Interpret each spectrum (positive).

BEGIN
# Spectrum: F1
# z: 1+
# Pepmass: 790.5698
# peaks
peak_mz = 78.0110, i = 121
peak_mz = 86.0955, i = 151, id = C5H12N+
peak_mz = 120.0770, i = 121
peak_mz = 124.0765, i = 127, id = C7H10NO+
peak_mz = 135.1176, i = 230, id = C10H15+
peak_mz = 169.1891, i = 151
peak_mz = 184.0406, i = 161
peak_mz = 184.0724, i = 999
peak_mz = 198.9753, i = 151
peak_mz = 209.1231, i = 129
peak_mz = 341.3049, i = 161, id = C21H41O3+
peak_mz = 427.1378, i = 123
peak_mz = 430.3441, i = 127
peak_mz = 476.2664, i = 123
peak_mz = 488.2974, i = 127
peak_mz = 583.1302, i = 131
peak_mz = 600.1981, i = 144
peak_mz = 605.5448, i = 588
peak_mz = 606.5472, i = 151
peak_mz = 646.6564, i = 131
peak_mz = 688.0512, i = 146
peak_mz = 771.4409, i = 129
END
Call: [M+H]+ of PC O-38:7, C46H80NO7P (rule-based lipid annotation). Retention time: 6.6 min.

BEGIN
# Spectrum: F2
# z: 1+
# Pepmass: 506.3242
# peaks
peak_mz = 86.0937, i = 203
peak_mz = 104.1055, i = 880, id = C5H14NO+
peak_mz = 105.1067, i = 222
peak_mz = 107.0847, i = 222, id = C8H11+
peak_mz = 117.0681, i = 149, id = C9H9+
peak_mz = 133.0848, i = 149
peak_mz = 137.0793, i = 203, id = C5H13O4+
peak_mz = 137.1259, i = 185
peak_mz = 165.1251, i = 191
peak_mz = 166.0578, i = 149
peak_mz = 184.0724, i = 999
peak_mz = 201.0836, i = 188
peak_mz = 216.0672, i = 200
peak_mz = 225.0324, i = 155
peak_mz = 280.9850, i = 158
peak_mz = 292.3026, i = 203
peak_mz = 299.0293, i = 164
peak_mz = 327.2870, i = 197, id = C20H39O3+
peak_mz = 430.3354, i = 152
peak_mz = 433.2682, i = 155, id = C22H42O6P+ (loss of C3H7NO)
peak_mz = 434.2618, i = 152, id = C21H41NO6P+ (loss of C4H8O)
peak_mz = 467.2768, i = 158
END
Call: LPC 17:2, C25H48NO7P, [M+H]+; lysophosphatidylcholine by its class-specific fragments. The chain is known only by its carbons and double bonds. Retention time: 7.1 min.

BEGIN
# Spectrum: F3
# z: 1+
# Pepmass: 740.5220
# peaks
peak_mz = 52.9530, i = 107
peak_mz = 81.0674, i = 110
peak_mz = 123.1148, i = 102
peak_mz = 133.0986, i = 172
peak_mz = 137.0562, i = 101
peak_mz = 147.1181, i = 104
peak_mz = 148.1253, i = 98
peak_mz = 151.1454, i = 107
peak_mz = 161.1378, i = 120
peak_mz = 184.0699, i = 270
peak_mz = 186.0676, i = 95
peak_mz = 246.2305, i = 101
peak_mz = 306.2781, i = 148, id = C20H36NO+
peak_mz = 551.5207, i = 113, id = C39H67O+
peak_mz = 599.5028, i = 999, id = C39H67O4+
peak_mz = 600.5063, i = 610, id = C35H71NO4P+
peak_mz = 601.5083, i = 290
peak_mz = 603.5286, i = 126
peak_mz = 641.5056, i = 105
peak_mz = 683.4909, i = 116
peak_mz = 684.4936, i = 107, id = C38H71NO7P+ (loss of C3H4O)
peak_mz = 738.5264, i = 101
END
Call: Ion formula C41H75NO8P+; adduct and structure open. Likely class: Glycerophospholipids. Retention time: 8.4 min.

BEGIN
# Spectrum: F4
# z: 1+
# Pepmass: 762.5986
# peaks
peak_mz = 98.9845, i = 90, id = H4O4P+
peak_mz = 125.9299, i = 103
peak_mz = 138.0541, i = 96, id = C7H8NO2+
peak_mz = 164.1436, i = 96, id = C11H18N+
peak_mz = 178.9735, i = 77, id = C4H4O6P+
peak_mz = 184.0728, i = 999
peak_mz = 184.1061, i = 101
peak_mz = 185.0743, i = 84
peak_mz = 186.0735, i = 188
peak_mz = 204.0827, i = 90
peak_mz = 239.2334, i = 111
peak_mz = 265.2733, i = 84
peak_mz = 379.0418, i = 75
peak_mz = 404.9884, i = 93
peak_mz = 483.1578, i = 88
peak_mz = 519.2072, i = 81
peak_mz = 547.0279, i = 78
peak_mz = 548.7914, i = 78
peak_mz = 585.7245, i = 77
peak_mz = 601.6982, i = 87
peak_mz = 603.7479, i = 78
peak_mz = 762.5881, i = 114
END
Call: Fragments are those of a phosphatidylcholine. Mass fits PC 34:0, C42H84NO8P, as [M+H]+. Retention time: 13.4 min.

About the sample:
Source given for the study: Homo sapiens
MS platform: maXis
Study design: Cultured microbial communities from cystic fibrosis sputum were grown in tubes and sectioned along an oxygen gradient. Tubes were treated with antibiotics (tobramycin) or left untreated, and sections were profiled by LC-MS.
Preparation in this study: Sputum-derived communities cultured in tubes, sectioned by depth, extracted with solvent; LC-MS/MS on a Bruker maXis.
Treatment: untreated
Material: sputum culture section
Data set: 3D WinCF Tubes
